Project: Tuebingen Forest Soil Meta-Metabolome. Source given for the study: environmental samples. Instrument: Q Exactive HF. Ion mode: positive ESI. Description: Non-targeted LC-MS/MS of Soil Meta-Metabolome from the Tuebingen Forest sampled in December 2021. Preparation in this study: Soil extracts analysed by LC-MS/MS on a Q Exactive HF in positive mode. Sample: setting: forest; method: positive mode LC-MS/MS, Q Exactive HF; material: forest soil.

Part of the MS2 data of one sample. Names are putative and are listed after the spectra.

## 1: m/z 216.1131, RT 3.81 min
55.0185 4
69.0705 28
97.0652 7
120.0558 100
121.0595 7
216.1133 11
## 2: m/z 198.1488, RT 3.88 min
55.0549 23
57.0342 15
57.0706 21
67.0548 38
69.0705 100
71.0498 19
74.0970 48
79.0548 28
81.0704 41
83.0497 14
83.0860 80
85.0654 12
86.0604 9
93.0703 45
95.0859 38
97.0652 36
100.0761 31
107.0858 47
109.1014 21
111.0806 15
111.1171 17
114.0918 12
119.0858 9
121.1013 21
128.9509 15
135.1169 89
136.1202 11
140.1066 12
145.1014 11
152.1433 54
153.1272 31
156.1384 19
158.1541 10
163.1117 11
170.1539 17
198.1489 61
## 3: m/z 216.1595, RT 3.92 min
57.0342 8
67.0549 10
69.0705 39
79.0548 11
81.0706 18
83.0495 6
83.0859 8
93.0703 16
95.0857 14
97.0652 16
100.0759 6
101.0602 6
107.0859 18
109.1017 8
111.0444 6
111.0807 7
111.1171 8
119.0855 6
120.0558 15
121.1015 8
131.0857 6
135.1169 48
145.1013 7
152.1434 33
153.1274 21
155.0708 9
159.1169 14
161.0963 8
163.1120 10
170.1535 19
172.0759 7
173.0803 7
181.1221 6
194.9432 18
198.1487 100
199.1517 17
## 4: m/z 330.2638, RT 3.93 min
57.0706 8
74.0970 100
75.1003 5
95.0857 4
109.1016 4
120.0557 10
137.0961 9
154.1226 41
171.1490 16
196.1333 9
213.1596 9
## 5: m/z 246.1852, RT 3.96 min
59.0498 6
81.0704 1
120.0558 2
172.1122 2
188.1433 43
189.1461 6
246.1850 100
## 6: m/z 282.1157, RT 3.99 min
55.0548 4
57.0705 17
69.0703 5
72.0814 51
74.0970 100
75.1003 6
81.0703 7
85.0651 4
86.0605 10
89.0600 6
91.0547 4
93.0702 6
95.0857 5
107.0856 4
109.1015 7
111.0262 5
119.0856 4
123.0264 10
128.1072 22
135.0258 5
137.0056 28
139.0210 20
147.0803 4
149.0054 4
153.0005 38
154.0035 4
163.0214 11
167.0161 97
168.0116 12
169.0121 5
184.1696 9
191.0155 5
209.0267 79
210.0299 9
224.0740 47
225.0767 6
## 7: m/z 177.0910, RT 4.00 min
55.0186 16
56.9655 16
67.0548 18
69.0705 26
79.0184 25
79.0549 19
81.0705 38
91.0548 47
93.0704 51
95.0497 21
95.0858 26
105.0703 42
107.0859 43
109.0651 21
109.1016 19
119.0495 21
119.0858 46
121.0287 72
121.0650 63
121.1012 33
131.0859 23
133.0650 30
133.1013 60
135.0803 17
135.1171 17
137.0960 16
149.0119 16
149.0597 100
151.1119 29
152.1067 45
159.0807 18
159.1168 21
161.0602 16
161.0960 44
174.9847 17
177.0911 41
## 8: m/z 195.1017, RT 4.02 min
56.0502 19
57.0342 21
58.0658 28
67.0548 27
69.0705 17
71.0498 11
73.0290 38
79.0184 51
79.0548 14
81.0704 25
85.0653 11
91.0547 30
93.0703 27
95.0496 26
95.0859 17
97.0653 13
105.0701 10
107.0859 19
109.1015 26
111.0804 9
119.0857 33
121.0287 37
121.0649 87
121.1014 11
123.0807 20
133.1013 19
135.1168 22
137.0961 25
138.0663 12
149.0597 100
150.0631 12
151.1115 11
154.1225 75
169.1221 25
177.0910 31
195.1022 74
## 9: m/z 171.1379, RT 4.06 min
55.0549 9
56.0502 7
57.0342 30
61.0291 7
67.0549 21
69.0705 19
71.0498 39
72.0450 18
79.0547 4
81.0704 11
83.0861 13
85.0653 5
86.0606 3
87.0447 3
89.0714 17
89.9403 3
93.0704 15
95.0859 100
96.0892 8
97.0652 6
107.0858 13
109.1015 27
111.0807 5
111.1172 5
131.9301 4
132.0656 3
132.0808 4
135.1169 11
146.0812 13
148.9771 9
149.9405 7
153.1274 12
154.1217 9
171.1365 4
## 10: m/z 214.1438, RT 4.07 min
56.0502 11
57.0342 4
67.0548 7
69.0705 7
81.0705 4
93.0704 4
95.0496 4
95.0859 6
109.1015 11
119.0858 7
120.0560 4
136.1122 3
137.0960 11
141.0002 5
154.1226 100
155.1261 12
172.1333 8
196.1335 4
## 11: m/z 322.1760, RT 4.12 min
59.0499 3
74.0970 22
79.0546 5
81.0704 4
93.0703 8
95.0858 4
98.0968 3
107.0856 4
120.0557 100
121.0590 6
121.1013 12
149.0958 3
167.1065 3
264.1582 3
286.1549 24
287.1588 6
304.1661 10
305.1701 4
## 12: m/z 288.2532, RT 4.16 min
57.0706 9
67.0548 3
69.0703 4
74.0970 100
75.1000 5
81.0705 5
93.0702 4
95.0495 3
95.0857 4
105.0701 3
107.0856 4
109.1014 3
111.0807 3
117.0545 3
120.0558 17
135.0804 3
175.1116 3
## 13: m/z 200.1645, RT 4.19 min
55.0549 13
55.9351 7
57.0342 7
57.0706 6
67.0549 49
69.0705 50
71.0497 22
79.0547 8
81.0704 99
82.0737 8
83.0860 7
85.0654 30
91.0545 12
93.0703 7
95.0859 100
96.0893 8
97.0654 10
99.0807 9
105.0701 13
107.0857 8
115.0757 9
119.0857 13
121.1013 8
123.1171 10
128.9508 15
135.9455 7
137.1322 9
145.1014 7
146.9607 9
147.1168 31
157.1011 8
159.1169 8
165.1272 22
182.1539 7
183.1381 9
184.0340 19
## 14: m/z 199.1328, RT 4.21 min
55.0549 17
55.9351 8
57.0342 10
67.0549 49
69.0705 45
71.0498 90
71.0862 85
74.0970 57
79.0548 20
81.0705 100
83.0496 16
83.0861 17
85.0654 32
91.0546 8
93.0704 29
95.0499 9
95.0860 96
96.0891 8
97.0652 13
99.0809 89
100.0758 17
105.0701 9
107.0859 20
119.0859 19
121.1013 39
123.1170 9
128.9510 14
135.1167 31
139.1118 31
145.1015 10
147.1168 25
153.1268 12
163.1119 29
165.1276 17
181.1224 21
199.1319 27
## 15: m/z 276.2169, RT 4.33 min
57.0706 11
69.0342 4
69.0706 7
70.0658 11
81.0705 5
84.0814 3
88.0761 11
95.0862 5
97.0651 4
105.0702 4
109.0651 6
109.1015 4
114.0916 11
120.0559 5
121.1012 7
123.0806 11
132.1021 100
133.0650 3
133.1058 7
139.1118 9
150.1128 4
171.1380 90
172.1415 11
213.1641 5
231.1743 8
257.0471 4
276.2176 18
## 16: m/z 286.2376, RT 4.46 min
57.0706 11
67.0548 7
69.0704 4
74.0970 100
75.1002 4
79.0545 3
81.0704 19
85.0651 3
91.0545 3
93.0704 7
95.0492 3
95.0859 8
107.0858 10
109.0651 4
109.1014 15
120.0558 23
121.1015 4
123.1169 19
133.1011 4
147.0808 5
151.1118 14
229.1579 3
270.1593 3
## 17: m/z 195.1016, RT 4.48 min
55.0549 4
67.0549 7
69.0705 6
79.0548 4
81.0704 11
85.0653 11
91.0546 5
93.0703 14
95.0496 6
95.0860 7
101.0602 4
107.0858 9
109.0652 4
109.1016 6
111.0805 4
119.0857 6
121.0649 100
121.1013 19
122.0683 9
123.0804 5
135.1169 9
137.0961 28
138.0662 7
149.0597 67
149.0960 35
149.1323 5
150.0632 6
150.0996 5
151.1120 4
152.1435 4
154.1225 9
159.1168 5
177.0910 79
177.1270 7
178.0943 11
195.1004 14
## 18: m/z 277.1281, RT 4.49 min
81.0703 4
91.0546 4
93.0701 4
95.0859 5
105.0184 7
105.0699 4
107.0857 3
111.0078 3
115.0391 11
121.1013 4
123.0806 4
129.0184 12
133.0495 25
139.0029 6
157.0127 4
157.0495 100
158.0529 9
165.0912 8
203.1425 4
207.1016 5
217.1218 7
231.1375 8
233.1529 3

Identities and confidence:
1 (216.1131): C12H14N3O+; most likely C12H13N3O as [M+H]+. No structure assigned.
Peaks:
m/z 55.0185 C3H3O+
m/z 69.0705 C5H9+
m/z 97.0652 C6H9O+
m/z 120.0558 C6H6N3+
m/z 216.1133 C12H14N3O+ precursor
2 (198.1488): Ion formula C11H20NO2+; adduct and structure open.
Peaks:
m/z 55.0549 C4H7+
m/z 57.0342 C3H5O+
m/z 57.0706 C4H9+
m/z 67.0548 C5H7+
m/z 69.0705 C5H9+
m/z 71.0498 C4H7O+
m/z 74.0970 C4H12N+
m/z 79.0548 C6H7+
m/z 81.0704 C6H9+
m/z 83.0497 C5H7O+
m/z 83.0860 C6H11+
m/z 85.0654 C5H9O+
m/z 86.0604 C4H8NO+
m/z 93.0703 C7H9+
m/z 95.0859 C7H11+
m/z 97.0652 C6H9O+
m/z 100.0761 C5H10NO+
m/z 107.0858 C8H11+
m/z 109.1014 C8H13+
m/z 111.0806 C7H11O+
m/z 111.1171 C8H15+
m/z 114.0918 C6H12NO+
m/z 119.0858 C9H11+
m/z 121.1013 C9H13+
m/z 135.1169 C10H15+
m/z 140.1066 C8H14NO+
m/z 145.1014 C11H13+
m/z 152.1433 C10H18N+
m/z 153.1272 C10H17O+
m/z 156.1384 C9H18NO+
m/z 163.1117 C11H15O+
m/z 170.1539 C10H20NO+
m/z 198.1489 C11H20NO2+ precursor
3 (216.1595): C11H22NO3+; most likely C11H21NO3 as [M+H]+. No structure assigned.
Peaks:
m/z 57.0342 C3H5O+
m/z 67.0549 C5H7+
m/z 69.0705 C5H9+
m/z 79.0548 C6H7+
m/z 81.0706 C6H9+
m/z 83.0495 C5H7O+
m/z 83.0859 C6H11+
m/z 93.0703 C7H9+
m/z 95.0857 C7H11+
m/z 97.0652 C6H9O+
m/z 100.0759 C5H10NO+
m/z 101.0602 C5H9O2+
m/z 107.0859 C8H11+
m/z 109.1017 C8H13+
m/z 111.0444 C6H7O2+
m/z 111.0807 C7H11O+
m/z 111.1171 C8H15+
m/z 119.0855 C9H11+
m/z 121.1015 C9H13+
m/z 131.0857 C10H11+
m/z 135.1169 C10H15+
m/z 145.1013 C11H13+
m/z 152.1434 C10H18N+
m/z 153.1274 C10H17O+
m/z 163.1120 C11H15O+
m/z 181.1221 C11H17O2+
m/z 198.1487 C11H20NO2+
4 (330.2638): Ion formula C18H36NO4+; adduct and structure open.
Peaks:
m/z 57.0706 C4H9+
m/z 95.0857 C7H11+
m/z 109.1016 C8H13+
m/z 137.0961 C9H13O+
m/z 154.1226 C9H16NO+
5 (246.1852): Ion formula C16H24NO+; adduct and structure open.
Peaks:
m/z 59.0498 C3H7O+
m/z 172.1122 C12H14N+
m/z 188.1433 C13H18N+
m/z 246.1850 C16H24NO+ precursor
6 (282.1157): C14H20NO3S+; most likely C14H19NO3S as [M+H]+. No structure assigned.
Peaks:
m/z 55.0548 C4H7+
m/z 57.0705 C4H9+
m/z 69.0703 C5H9+
m/z 72.0814 C4H10N+
m/z 74.0970 C4H12N+
m/z 81.0703 C6H9+
m/z 86.0605 C4H8NO+
m/z 91.0547 C7H7+
m/z 93.0702 C7H9+
m/z 95.0857 C7H11+
m/z 107.0856 C8H11+
m/z 109.1015 C8H13+
m/z 111.0262 C6H7S+
m/z 123.0264 C7H7S+
m/z 128.1072 C7H14NO+
m/z 135.0258 C8H7S+
m/z 137.0056 C7H5OS+
m/z 139.0210 C7H7OS+
m/z 147.0803 C10H11O+
m/z 149.0054 C8H5OS+
m/z 153.0005 C7H5O2S+
m/z 163.0214 C9H7OS+
m/z 167.0161 C8H7O2S+
m/z 168.0116 C7H6NO2S+
m/z 209.0267 C10H9O3S+
m/z 224.0740 C11H14NO2S+
7 (177.0910): Ion formula C11H13O2+; adduct and structure open.
Peaks:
m/z 55.0186 C3H3O+
m/z 67.0548 C5H7+
m/z 69.0705 C5H9+
m/z 79.0184 C5H3O+
m/z 79.0549 C6H7+
m/z 81.0705 C6H9+
m/z 91.0548 C7H7+
m/z 93.0704 C7H9+
m/z 95.0497 C6H7O+
m/z 95.0858 C7H11+
m/z 105.0703 C8H9+
m/z 107.0859 C8H11+
m/z 109.0651 C7H9O+
m/z 119.0495 C8H7O+
m/z 119.0858 C9H11+
m/z 121.0287 C7H5O2+
m/z 121.0650 C8H9O+
m/z 121.1012 C9H13+
m/z 131.0859 C10H11+
m/z 133.0650 C9H9O+
m/z 133.1013 C10H13+
m/z 135.0803 C9H11O+
m/z 149.0597 C9H9O2+
m/z 159.0807 C11H11O+
m/z 161.0602 C10H9O2+
m/z 177.0911 C11H13O2+ precursor
8 (195.1017): C11H15O3+; most likely C11H14O3 as [M+H]+. No structure assigned.
Peaks:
m/z 57.0342 C3H5O+
m/z 67.0548 C5H7+
m/z 69.0705 C5H9+
m/z 71.0498 C4H7O+
m/z 73.0290 C3H5O2+
m/z 79.0184 C5H3O+
m/z 79.0548 C6H7+
m/z 81.0704 C6H9+
m/z 85.0653 C5H9O+
m/z 91.0547 C7H7+
m/z 93.0703 C7H9+
m/z 95.0496 C6H7O+
m/z 95.0859 C7H11+
m/z 97.0653 C6H9O+
m/z 105.0701 C8H9+
m/z 107.0859 C8H11+
m/z 109.1015 C8H13+
m/z 111.0804 C7H11O+
m/z 119.0857 C9H11+
m/z 121.0287 C7H5O2+
m/z 121.0649 C8H9O+
m/z 121.1014 C9H13+
m/z 123.0807 C8H11O+
m/z 133.1013 C10H13+
m/z 137.0961 C9H13O+
m/z 149.0597 C9H9O2+
m/z 151.1115 C10H15O+
m/z 177.0910 C11H13O2+
m/z 195.1022 C11H15O3+ precursor
Possible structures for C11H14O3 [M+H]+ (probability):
Anisyl propionate, CCC(=O)OCc1ccc(OC)cc1 (0.16)
CCOC(=O)C(O)Cc1ccccc1 (0.08)
something else (0.76)
9 (171.1379): Ion formula C10H19O2+; adduct and structure open.
Peaks:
m/z 55.0549 C4H7+
m/z 57.0342 C3H5O+
m/z 61.0291 C2H5O2+
m/z 67.0549 C5H7+
m/z 69.0705 C5H9+
m/z 71.0498 C4H7O+
m/z 79.0547 C6H7+
m/z 81.0704 C6H9+
m/z 83.0861 C6H11+
m/z 85.0653 C5H9O+
m/z 93.0704 C7H9+
m/z 95.0859 C7H11+
m/z 97.0652 C6H9O+
m/z 107.0858 C8H11+
m/z 109.1015 C8H13+
m/z 111.0807 C7H11O+
m/z 111.1172 C8H15+
m/z 135.1169 C10H15+
m/z 153.1274 C10H17O+
m/z 171.1365 C10H19O2+ precursor
10 (214.1438): Ion formula C11H20NO3+; adduct and structure open.
Peaks:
m/z 56.0502 C3H6N+
m/z 57.0342 C3H5O+
m/z 67.0548 C5H7+
m/z 69.0705 C5H9+
m/z 95.0859 C7H11+
m/z 109.1015 C8H13+
m/z 119.0858 C9H11+
m/z 137.0960 C9H13O+
m/z 154.1226 C9H16NO+
m/z 172.1333 C9H18NO2+
11 (322.1760): Tentative composition C16H24N3O4+.
Peaks:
m/z 74.0970 C4H12N+
m/z 79.0546 C6H7+
m/z 93.0703 C7H9+
m/z 95.0858 C7H11+
m/z 107.0856 C8H11+
m/z 120.0557 C6H6N3+
m/z 121.1013 C9H13+
m/z 304.1661 C16H22N3O3+
12 (288.2532): Ion formula C16H34NO3+; adduct and structure open.
Peaks:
m/z 57.0706 C4H9+
m/z 81.0705 C6H9+
m/z 95.0857 C7H11+
13 (200.1645): Ion formula C11H22NO2+; adduct and structure open.
Peaks:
m/z 55.0549 C4H7+
m/z 57.0342 C3H5O+
m/z 57.0706 C4H9+
m/z 67.0549 C5H7+
m/z 69.0705 C5H9+
m/z 71.0497 C4H7O+
m/z 79.0547 C6H7+
m/z 81.0704 C6H9+
m/z 83.0860 C6H11+
m/z 85.0654 C5H9O+
m/z 91.0545 C7H7+
m/z 93.0703 C7H9+
m/z 95.0859 C7H11+
m/z 97.0654 C6H9O+
m/z 99.0807 C6H11O+
m/z 105.0701 C8H9+
m/z 107.0857 C8H11+
m/z 115.0757 C6H11O2+
m/z 119.0857 C9H11+
m/z 121.1013 C9H13+
m/z 123.1171 C9H15+
m/z 137.1322 C10H17+
m/z 147.1168 C11H15+
m/z 165.1272 C11H17O+
m/z 182.1539 C11H20NO+
m/z 183.1381 C11H19O2+
14 (199.1328): Ion formula C11H19O3+; adduct and structure open.
Peaks:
m/z 55.0549 C4H7+
m/z 57.0342 C3H5O+
m/z 67.0549 C5H7+
m/z 69.0705 C5H9+
m/z 71.0498 C4H7O+
m/z 71.0862 C5H11+
m/z 79.0548 C6H7+
m/z 81.0705 C6H9+
m/z 83.0496 C5H7O+
m/z 83.0861 C6H11+
m/z 85.0654 C5H9O+
m/z 91.0546 C7H7+
m/z 93.0704 C7H9+
m/z 95.0499 C6H7O+
m/z 95.0860 C7H11+
m/z 97.0652 C6H9O+
m/z 99.0809 C6H11O+
m/z 105.0701 C8H9+
m/z 107.0859 C8H11+
m/z 119.0859 C9H11+
m/z 121.1013 C9H13+
m/z 123.1170 C9H15+
m/z 135.1167 C10H15+
m/z 139.1118 C9H15O+
m/z 145.1015 C11H13+
m/z 163.1119 C11H15O+
m/z 181.1224 C11H17O2+
m/z 199.1319 C11H19O3+ precursor
15 (276.2169): C14H30NO4+; most likely C14H29NO4 as [M+H]+. No structure assigned.
Peaks:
m/z 57.0706 C4H9+
m/z 69.0706 C5H9+
m/z 70.0658 C4H8N+
m/z 81.0705 C6H9+
m/z 88.0761 C4H10NO+
m/z 95.0862 C7H11+
m/z 97.0651 C6H9O+
m/z 109.0651 C7H9O+
m/z 114.0916 C6H12NO+
m/z 121.1012 C9H13+
m/z 123.0806 C8H11O+
m/z 132.1021 C6H14NO2+
m/z 139.1118 C9H15O+
m/z 171.1380 C10H19O2+
m/z 276.2176 C14H30NO4+ precursor
Possible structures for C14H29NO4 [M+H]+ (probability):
CCCCCCCC(=O)OCCN(CCO)CCO (in silico) (0.19)
something else (0.81)
16 (286.2376): Ion formula C16H32NO3+; adduct and structure open.
Peaks:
m/z 57.0706 C4H9+
m/z 67.0548 C5H7+
m/z 69.0704 C5H9+
m/z 81.0704 C6H9+
m/z 93.0704 C7H9+
m/z 95.0859 C7H11+
m/z 107.0858 C8H11+
m/z 109.1014 C8H13+
m/z 121.1015 C9H13+
m/z 123.1169 C9H15+
m/z 147.0808 C10H11O+
m/z 151.1118 C10H15O+
17 (195.1016): C11H15O3+; most likely C11H14O3 as [M+H]+. No structure assigned.
Peaks:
m/z 67.0549 C5H7+
m/z 69.0705 C5H9+
m/z 81.0704 C6H9+
m/z 85.0653 C5H9O+
m/z 91.0546 C7H7+
m/z 93.0703 C7H9+
m/z 95.0496 C6H7O+
m/z 95.0860 C7H11+
m/z 101.0602 C5H9O2+
m/z 107.0858 C8H11+
m/z 109.1016 C8H13+
m/z 111.0805 C7H11O+
m/z 119.0857 C9H11+
m/z 121.0649 C8H9O+
m/z 121.1013 C9H13+
m/z 123.0804 C8H11O+
m/z 137.0961 C9H13O+
m/z 149.0597 C9H9O2+
m/z 149.0960 C10H13O+
m/z 151.1120 C10H15O+
m/z 177.0910 C11H13O2+
m/z 195.1004 C11H15O3+ precursor
18 (277.1281): [M+H]+ of C12H20O7: Triethyl citrate, CCOC(=O)CC(O)(CC(=O)OCC)C(=O)OCC, or an isomer much like it.
Peaks:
m/z 95.0859 C7H11+
m/z 105.0184 C3H5O4+
m/z 115.0391 C5H7O3+
m/z 123.0806 C8H11O+
m/z 129.0184 C5H5O4+
m/z 133.0495 C5H9O4+
m/z 157.0495 C7H9O4+
m/z 165.0912 C10H13O2+
Possible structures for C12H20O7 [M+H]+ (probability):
Triethyl citrate, CCOC(=O)CC(O)(CC(=O)OCC)C(=O)OCC (0.47)
2,5-diethoxy-3-ethoxycarbonyl-5-oxopentanoic acid, CCOC(=O)CC(C(=O)OCC)C(OCC)C(=O)O (0.05)
CCOC(=O)C1OC(C)(OCC)OC1C(=O)OCC (0.03)
something else (0.45)
